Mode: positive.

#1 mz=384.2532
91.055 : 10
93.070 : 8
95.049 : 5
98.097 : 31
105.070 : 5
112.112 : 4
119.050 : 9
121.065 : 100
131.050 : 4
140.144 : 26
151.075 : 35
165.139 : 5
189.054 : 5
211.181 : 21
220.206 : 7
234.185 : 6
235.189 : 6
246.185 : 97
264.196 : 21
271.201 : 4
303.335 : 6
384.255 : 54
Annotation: Fragment formulas: 246.185 C16H24NO+, 151.075 C9H11O2+, 121.065 C8H9O+. The ion is C24H34NO3+. (p = 0.92). Retention time: 203 s.

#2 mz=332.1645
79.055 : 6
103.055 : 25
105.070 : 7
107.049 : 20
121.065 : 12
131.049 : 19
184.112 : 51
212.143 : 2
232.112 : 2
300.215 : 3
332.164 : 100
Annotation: Main product ions: 184.112 C13H14N+, 131.049 C9H7O+, 107.049 C7H7O+, 103.055 C8H7+. Ion C22H22NO2+, likely [M]+ of C22H22NO2; structure open. (p = 0.74). Retention time: 188 s.

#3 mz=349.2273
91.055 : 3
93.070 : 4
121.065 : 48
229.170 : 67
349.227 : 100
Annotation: Assigned ions: 229.170 C15H21N2+, 121.065 C8H9O+. The ion is C23H29N2O+. (p = 0.94). Retention time: 209 s.

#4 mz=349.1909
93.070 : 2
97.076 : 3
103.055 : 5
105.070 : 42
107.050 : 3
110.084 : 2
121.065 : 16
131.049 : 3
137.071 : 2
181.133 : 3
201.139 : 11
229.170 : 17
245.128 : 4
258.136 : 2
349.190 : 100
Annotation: Fragment formulas: 229.170 C15H21N2+, 121.065 C8H9O+, 105.070 C8H9+. Best ion formula, uncertain: C22H25N2O2+. (p = 0.63). Retention time: 187 s.

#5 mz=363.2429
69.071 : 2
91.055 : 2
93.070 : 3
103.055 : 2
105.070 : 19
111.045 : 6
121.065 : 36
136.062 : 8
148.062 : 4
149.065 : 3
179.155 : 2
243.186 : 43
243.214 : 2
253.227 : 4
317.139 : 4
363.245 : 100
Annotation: Assigned ions: 243.186 C16H23N2+, 121.065 C8H9O+, 105.070 C8H9+. Best ion formula, uncertain: C24H31N2O+. (p = 0.62). Retention time: 207 s.

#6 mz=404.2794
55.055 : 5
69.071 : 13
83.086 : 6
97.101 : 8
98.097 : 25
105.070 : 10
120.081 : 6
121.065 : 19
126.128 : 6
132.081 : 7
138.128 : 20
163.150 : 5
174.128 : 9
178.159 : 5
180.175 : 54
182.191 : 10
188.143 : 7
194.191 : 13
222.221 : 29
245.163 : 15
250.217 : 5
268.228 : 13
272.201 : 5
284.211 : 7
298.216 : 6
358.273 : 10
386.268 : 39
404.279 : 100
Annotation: Main product ions: 180.175 C12H22N+, 138.128 C9H16N+, 121.065 C8H9O+, 98.097 C6H12N+. The ion is C24H38NO4+. (p = 0.99). Retention time: 196 s.

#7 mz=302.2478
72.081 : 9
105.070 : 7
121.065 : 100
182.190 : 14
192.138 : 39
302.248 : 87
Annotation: Fragment formulas: 192.138 C12H18NO+, 121.065 C8H9O+. The ion is C20H32NO+. (p = 0.99). Retention time: 206 s.

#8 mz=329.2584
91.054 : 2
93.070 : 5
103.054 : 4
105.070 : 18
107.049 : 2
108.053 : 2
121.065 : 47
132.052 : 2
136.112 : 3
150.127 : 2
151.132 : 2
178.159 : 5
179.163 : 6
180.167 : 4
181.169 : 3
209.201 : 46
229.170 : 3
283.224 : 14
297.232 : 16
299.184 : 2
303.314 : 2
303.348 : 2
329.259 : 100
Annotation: Fragment formulas: 209.201 C13H25N2+, 121.065 C8H9O+, 105.070 C8H9+, 93.070 C7H9+. The ion is C21H33N2O+. (p = 0.98). Retention time: 200 s.

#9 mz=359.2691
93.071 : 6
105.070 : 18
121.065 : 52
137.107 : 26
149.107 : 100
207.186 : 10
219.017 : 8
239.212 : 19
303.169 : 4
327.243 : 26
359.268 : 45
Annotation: Main product ions: 327.243 C21H31N2O+, 239.212 C14H27N2O+, 149.107 C9H13N2+, 137.107 C8H13N2+, 121.065 C8H9O+, 105.070 C8H9+. The ion is C22H35N2O2+. (p = 0.99). Retention time: 191 s.

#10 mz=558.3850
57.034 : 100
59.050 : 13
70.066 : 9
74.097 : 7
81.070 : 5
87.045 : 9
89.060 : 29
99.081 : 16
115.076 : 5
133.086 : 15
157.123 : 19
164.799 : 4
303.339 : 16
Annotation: Assigned ions: 157.123 C9H17O2+, 133.086 C6H13O3+, 99.081 C6H11O+, 89.060 C4H9O2+, 59.050 C3H7O+, 57.034 C3H5O+. Ion C26H56NO11+, likely [M+NH4]+ of C26H52O11; structure open. (p = 0.92). Retention time: 196 s.
Ranked candidates for C26H52O11 [M+NH4]+: C=CCOCC(C)OCC(C)OCC(C)OCCOCCOCCOCCOCCOCCOCCO (in silico) (0.18); other (0.82)

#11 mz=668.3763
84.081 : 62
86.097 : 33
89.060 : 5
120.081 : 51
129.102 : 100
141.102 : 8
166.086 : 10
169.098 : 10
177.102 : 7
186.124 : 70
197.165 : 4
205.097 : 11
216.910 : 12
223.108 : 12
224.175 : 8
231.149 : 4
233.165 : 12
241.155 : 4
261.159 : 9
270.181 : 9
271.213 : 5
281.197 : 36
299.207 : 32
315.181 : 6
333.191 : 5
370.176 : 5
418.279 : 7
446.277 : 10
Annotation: Ion C34H50N7O7+, likely [M+H]+ of C34H49N7O7; structure open. (p = 1.00). Retention time: 189 s.

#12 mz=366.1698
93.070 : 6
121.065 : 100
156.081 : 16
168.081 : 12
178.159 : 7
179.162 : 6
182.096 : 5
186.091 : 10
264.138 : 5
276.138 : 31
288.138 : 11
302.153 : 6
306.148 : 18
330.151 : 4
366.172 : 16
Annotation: Main product ions: 168.081 C12H10N+, 156.081 C11H10N+, 121.065 C8H9O+. The ion is C22H24NO4+. (p = 0.95). Retention time: 202 s.

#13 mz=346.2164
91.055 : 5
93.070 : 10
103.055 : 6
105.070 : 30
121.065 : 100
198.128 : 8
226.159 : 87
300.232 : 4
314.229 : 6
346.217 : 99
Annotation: Main product ions: 226.159 C16H20N+, 121.065 C8H9O+, 105.070 C8H9+. The ion is C24H28NO+. (p = 1.00). Retention time: 197 s.

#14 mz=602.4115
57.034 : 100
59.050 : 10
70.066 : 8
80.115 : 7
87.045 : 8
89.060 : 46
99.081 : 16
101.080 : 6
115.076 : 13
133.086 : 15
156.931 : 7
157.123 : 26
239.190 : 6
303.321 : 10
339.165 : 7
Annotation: Fragment formulas: 89.060 C4H9O2+, 57.034 C3H5O+. Ion C28H60NO12+, likely [M+NH4]+ of C28H56O12; structure open. (p = 0.96). Retention time: 199 s.
Ranked candidates for C28H56O12 [M+NH4]+: C=CCOCC(C)OCC(C)OCC(C)OCCOCCOCCOCCOCCOCCOCCOCCO (in silico) (0.16); other (0.84)

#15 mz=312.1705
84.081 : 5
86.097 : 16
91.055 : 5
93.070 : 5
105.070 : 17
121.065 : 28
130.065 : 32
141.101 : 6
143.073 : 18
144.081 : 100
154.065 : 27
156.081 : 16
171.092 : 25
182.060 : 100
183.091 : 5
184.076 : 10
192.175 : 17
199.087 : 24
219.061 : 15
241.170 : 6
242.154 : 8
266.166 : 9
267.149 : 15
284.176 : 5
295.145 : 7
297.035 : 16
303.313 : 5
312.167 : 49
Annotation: Fragment formulas: 182.060 C12H8NO+, 144.081 C10H10N+. The ion is C18H22N3O2+. (p = 1.00). Retention time: 207 s.

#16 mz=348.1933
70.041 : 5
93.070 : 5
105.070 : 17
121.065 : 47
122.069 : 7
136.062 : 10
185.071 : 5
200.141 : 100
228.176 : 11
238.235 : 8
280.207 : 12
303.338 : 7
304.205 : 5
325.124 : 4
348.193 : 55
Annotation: The ion is C21H27NNaO2+. This ion alone may not settle the call. (p = 0.96). Retention time: 202 s.

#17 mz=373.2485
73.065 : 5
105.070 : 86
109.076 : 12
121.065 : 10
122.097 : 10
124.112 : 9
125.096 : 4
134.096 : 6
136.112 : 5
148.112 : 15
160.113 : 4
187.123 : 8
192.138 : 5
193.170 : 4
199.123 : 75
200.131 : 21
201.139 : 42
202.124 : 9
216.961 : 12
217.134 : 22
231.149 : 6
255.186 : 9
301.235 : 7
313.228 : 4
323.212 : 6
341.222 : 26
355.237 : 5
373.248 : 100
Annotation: Main product ions: 217.134 C13H17N2O+, 201.139 C13H17N2+, 199.123 C13H15N2+, 148.112 C10H14N+, 109.076 C6H9N2+, 105.070 C8H9+. Best ion formula, uncertain: C22H33N2O3+. (p = 0.65). Retention time: 187 s.

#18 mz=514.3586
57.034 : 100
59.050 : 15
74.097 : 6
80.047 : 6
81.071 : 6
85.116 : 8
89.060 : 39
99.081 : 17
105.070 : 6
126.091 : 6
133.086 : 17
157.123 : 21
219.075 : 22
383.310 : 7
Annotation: The ion is C24H52NO10+. (p = 0.98). Retention time: 194 s.

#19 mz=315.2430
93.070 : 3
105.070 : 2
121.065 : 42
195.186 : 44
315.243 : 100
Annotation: Fragments: 195.186 C12H23N2+, 121.065 C8H9O+, 105.070 C8H9+, 93.070 C7H9+. The ion is C20H31N2O+. (p = 0.98). Retention time: 196 s.

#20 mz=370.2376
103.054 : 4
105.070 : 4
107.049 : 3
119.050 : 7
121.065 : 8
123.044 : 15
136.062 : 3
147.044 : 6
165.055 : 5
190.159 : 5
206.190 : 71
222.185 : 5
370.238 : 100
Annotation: Fragment formulas: 206.190 C14H24N+, 123.044 C7H7O2+, 121.065 C8H9O+. The ion is C23H32NO3+. (p = 0.99). Retention time: 190 s.

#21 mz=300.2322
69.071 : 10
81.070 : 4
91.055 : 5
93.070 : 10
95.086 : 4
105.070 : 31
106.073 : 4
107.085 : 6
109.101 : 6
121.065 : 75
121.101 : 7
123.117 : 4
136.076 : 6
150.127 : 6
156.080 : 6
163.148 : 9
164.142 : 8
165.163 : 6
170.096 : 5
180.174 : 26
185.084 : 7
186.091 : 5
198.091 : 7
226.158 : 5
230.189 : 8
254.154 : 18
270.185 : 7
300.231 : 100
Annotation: Fragments: 180.174 C12H22N+, 121.065 C8H9O+, 105.070 C8H9+, 93.070 C7H9+. The ion is C20H30NO+. (p = 0.99). Retention time: 208 s.

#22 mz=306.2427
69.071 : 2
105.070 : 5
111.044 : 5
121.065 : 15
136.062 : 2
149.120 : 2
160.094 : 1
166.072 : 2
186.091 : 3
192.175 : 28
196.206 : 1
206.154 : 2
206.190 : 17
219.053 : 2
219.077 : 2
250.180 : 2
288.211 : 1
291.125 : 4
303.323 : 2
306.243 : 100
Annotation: The ion is C19H32NO2+. (p = 0.97). Retention time: 186 s.

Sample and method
Source: Staphylococcus
MS platform: Q Exactive HF
Preparation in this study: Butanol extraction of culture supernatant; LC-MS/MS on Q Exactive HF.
Sample: medium: BHI
Data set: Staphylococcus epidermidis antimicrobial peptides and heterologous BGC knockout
Keywords: Antimicrobial Peptides, Non-targeted Metabolomics
